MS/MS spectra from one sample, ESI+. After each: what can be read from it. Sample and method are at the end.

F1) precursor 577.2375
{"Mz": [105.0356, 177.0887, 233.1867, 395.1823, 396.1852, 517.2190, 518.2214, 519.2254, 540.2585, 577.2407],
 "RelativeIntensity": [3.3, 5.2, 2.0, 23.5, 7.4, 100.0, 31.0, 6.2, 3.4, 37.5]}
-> C31H38NaO9+; most likely C31H38O9 as [M+Na]+. No structure assigned. This ion alone may not settle the call. (p = 0.92). RT = 2.4 min

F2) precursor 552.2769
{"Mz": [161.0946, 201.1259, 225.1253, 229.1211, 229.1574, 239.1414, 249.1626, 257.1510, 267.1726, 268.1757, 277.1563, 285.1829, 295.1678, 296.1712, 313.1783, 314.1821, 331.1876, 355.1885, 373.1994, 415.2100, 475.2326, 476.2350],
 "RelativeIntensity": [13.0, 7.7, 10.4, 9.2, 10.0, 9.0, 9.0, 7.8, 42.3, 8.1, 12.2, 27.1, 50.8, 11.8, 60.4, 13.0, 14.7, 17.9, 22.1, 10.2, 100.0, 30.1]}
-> C28H42NO10+; most likely C28H38O10 as [M+NH4]+. No structure assigned. (p = 0.98). RT = 2.6 min.
Chance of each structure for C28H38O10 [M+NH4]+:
- C=C1C(OC(C)=O)CC(=O)C(C)(C)C=CC(C)C(=O)C2(OC(C)=O)CC(C)C(OC(C)=O)C2C1OC(C)=O, p=0.18
- CC(=O)OC1C(=O)C(C)=CC23OC2(CC(C)C3OC(C)=O)C(OC(C)=O)C(C)C(OC(C)=O)C2C1C2(C)C, p=0.07
- CC(=O)OC1C(C)=CC23OC2(CC(C)C3=O)C(OC(C)=O)C(C)C(OC(C)=O)C2C(C1OC(C)=O)C2(C)C, p=0.05
- CC(=O)OC1C(C)=CC23OC2(CC(C)C3OC(C)=O)C(=O)C(C)C(OC(C)=O)C2C(C1OC(C)=O)C2(C)C, p=0.04
- other, p=0.66

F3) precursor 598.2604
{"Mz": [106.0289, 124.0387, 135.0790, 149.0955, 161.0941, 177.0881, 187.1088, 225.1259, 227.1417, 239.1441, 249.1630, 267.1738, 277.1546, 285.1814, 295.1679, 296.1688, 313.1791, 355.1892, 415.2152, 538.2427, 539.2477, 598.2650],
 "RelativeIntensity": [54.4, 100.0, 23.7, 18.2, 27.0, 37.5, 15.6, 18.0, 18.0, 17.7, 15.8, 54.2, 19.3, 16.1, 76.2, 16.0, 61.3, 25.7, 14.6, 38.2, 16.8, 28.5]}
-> C32H40NO10+; most likely C32H39NO10 as [M+H]+. No structure assigned. (p = 0.96). RT = 2.4 min

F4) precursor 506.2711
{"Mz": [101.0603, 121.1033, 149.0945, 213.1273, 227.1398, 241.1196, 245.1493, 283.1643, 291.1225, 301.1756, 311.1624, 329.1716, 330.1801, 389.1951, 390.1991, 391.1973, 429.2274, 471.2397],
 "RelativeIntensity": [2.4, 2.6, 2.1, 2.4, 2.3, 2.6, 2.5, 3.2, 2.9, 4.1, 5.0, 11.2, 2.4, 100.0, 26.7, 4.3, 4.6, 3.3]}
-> C27H40NO8+; most likely C27H36O8 as [M+NH4]+. No structure assigned. (p = 0.94). RT = 2.5 min

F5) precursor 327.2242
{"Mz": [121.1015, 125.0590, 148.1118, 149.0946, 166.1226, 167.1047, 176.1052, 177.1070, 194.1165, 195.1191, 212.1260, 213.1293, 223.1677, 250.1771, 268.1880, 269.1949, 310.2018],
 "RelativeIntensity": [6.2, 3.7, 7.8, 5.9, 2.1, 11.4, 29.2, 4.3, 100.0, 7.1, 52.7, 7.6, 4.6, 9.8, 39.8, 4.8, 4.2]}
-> C17H31N2O4+; most likely C17H27NO4 as [M+NH4]+. No structure assigned. (p = 0.97). RT = 2.6 min

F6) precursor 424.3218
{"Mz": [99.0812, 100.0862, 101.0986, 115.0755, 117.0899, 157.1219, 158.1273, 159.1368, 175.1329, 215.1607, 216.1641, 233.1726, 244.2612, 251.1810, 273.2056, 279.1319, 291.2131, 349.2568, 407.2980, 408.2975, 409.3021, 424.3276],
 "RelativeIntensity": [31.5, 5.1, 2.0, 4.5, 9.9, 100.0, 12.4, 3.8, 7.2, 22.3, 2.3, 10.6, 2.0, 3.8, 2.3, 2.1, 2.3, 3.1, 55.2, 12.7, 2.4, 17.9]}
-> C21H46NO7+; most likely C21H42O7 as [M+NH4]+. No structure assigned. Likely class: Organooxygen compounds. (p = 0.93). RT = 1.8 min.
Chance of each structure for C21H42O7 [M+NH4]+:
- C=CCOCC(C)OCC(C)OCC(C)OCC(C)OCC(C)OCC(C)O, p=0.48
- 1,5,9,13,17,21,25-heptaoxacyclooctacosane, C1COCCCOCCCOCCCOCCCOCCCOCCCOC1, p=0.03
- other, p=0.49

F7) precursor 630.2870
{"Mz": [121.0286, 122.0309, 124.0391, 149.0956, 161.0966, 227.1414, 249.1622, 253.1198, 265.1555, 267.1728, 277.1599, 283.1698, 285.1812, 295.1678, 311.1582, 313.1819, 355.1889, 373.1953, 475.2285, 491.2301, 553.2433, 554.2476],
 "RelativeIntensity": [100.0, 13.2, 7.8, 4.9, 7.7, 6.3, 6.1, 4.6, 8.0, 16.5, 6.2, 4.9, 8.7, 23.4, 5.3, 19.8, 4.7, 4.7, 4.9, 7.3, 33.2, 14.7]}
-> C33H44NO11+; most likely C33H40O11 as [M+NH4]+. No structure assigned. Likely class: Prenol lipids. (p = 0.95). RT = 2.6 min

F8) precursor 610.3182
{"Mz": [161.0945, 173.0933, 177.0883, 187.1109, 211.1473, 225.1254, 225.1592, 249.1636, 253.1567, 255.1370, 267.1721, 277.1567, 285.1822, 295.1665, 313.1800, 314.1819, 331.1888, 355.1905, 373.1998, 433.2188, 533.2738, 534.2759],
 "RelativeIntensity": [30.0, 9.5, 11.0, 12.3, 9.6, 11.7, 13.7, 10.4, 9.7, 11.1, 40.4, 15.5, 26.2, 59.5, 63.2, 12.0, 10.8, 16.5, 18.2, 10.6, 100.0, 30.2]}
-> C31H48NO11+; most likely C31H44O11 as [M+NH4]+. No structure assigned. (p = 0.99). RT = 2.2 min

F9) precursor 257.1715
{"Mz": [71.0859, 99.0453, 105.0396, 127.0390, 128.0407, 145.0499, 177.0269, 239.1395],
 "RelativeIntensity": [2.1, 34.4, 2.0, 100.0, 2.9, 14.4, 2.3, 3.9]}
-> C14H25O4+; most likely C14H24O4 as [M+H]+. No structure assigned. (p = 0.95). RT = 2.6 min

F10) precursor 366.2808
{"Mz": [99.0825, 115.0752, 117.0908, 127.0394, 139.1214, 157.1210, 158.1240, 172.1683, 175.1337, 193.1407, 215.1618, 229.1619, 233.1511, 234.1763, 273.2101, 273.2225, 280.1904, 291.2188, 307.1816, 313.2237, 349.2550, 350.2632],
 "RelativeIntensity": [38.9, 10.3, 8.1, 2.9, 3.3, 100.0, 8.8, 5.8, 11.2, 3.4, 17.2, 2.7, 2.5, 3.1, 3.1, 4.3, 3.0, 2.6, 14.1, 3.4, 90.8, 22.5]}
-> C18H40NO6+; most likely C18H36O6 as [M+NH4]+. No structure assigned. (p = 0.96). RT = 1.4 min.
Chance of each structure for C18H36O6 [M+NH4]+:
- CC1COC(C)COC(C)COC(C)COC(C)COC(C)CO1, p=0.08
- 1,5,9,13,17,21-hexaoxacyclotetracosane, C1COCCCOCCCOCCCOCCCOCCCOC1, p=0.04
- C=CCOCC(C)OCC(C)OCC(C)OCC(C)OCC(C)O, p=0.03
- other, p=0.85

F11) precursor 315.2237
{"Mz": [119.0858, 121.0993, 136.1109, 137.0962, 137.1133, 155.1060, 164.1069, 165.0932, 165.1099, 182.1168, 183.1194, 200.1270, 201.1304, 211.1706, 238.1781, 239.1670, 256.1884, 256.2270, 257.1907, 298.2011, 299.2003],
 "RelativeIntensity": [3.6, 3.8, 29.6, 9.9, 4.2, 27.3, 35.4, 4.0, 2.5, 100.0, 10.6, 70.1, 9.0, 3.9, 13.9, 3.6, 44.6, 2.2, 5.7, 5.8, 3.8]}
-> C16H31N2O4+; most likely C16H27NO4 as [M+NH4]+. No structure assigned. (p = 0.94). RT = 2.3 min

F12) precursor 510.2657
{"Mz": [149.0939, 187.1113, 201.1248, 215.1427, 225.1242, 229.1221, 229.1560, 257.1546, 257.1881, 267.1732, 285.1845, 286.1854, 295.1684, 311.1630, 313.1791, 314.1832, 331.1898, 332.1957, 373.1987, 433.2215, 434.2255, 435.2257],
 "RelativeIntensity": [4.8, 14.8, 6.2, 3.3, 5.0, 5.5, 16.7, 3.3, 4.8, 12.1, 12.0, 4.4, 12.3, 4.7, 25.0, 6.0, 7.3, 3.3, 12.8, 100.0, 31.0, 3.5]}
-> C26H40NO9+; most likely C26H36O9 as [M+NH4]+. No structure assigned. (p = 0.99). RT = 1.5 min

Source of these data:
Source given for the study: eudicotyledons
MS platform: Maxis II q-TOF
Preparation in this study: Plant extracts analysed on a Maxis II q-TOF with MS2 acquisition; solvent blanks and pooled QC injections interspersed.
Study: Various plant parts
